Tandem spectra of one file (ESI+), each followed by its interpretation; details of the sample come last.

{"spectrum": 1, "parent_mz": 317.2107, "charge": "1+", "ms2": [[216.1288,24],[189.0888,10],[184.0844,17],[182.1091,31,"C14H14+•"],[181.1012,11],[179.0833,8],[145.0956,48],[144.0967,16],[143.0767,9],[134.0688,57],[131.0861,39,"C10H11+ loss of C10H18O3"],[128.0596,25],[119.0856,38,"C9H11+ loss of C11H18O3"],[117.0694,31,"C9H9+"],[107.0847,4],[105.0698,60,"C8H9+"],[93.0697,35,"C7H9+"],[79.0579,9],[77.0383,100,"C6H5+"],[69.0343,36,"C4H5O+"],[56.0484,33],[55.0534,32,"C4H7+"]]}
Annotation: Ion formula C20H29O3+; adduct and structure open. (p = 0.98). RT 540 s.
Possible structures for C20H28O3 [M+H]+ (probability): Petasin, C=C(C)C1CC2(C)C(=CC1=O)CCC(OC(=O)C(C)=CC)C2C: 0.30; clavulactone, CC1=CCC2(C)CCC3=C(C)C(=O)OC(CC(C)CC(=O)C1)C32: 0.05; not listed: 0.65

{"spectrum": 2, "parent_mz": 317.2107, "charge": "1+", "ms2": [[317.2106,100,"precursor"],[282.8822,23],[275.1935,11],[275.1599,12],[273.1853,11,"C18H25O2+ loss of C2H4O"],[271.2047,65,"C19H27O+ loss of CH2O2"],[261.1454,18],[250.8094,2],[229.1582,16,"C16H21O+ loss of C4H8O2"],[226.1644,12],[218.0129,6],[215.1423,12,"C15H19O+ loss of C5H10O2"],[203.1796,10,"C15H23+ loss of C5H6O3"],[173.1318,19,"C13H17+ loss of C7H12O3"],[165.1274,5,"C11H17O+ loss of C9H12O2"],[163.1122,48,"C11H15O+ loss of C9H14O2"],[161.0976,11],[149.0947,17],[147.1164,31,"C11H15+ loss of C9H14O3"],[137.1362,4],[113.0974,7],[110.1049,4],[107.0859,36,"C8H11+"],[103.0953,19],[102.0926,3]]}
Annotation: Ion formula C20H29O3+; adduct and structure open. (p = 0.99). RT 537 s.

{"spectrum": 3, "parent_mz": 315.1951, "charge": "1+", "ms2": [[295.8108,2],[213.1301,4],[179.0833,8],[173.0936,8],[172.0821,48],[157.0647,21,"C11H9O+ loss of C9H18O2"],[155.9875,11],[154.0781,9],[149.0927,10],[143.0883,30],[141.0673,9],[131.0816,28],[129.0718,25],[128.0628,53,"C10H8+•"],[117.0688,100,"C9H9+ loss of C11H18O3"],[107.0858,17,"C8H11+"],[105.0694,23,"C8H9+"],[105.0366,15],[103.0529,30],[102.0898,9],[101.9027,18],[99.9025,14],[93.0688,15,"C7H9+"],[91.0536,56,"C7H7+"],[83.0863,37,"C6H11+"],[79.0526,21],[77.0381,34,"C6H5+"],[67.0561,8],[59.0684,14],[58.0646,54],[55.0540,50,"C4H7+"]]}
Annotation: Ion formula C20H27O3+; adduct and structure open. (p = 0.98). RT 539 s.

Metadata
Mass spectrometer: 6545 Q-TOF LC/MS
Run type: blank
Dataset: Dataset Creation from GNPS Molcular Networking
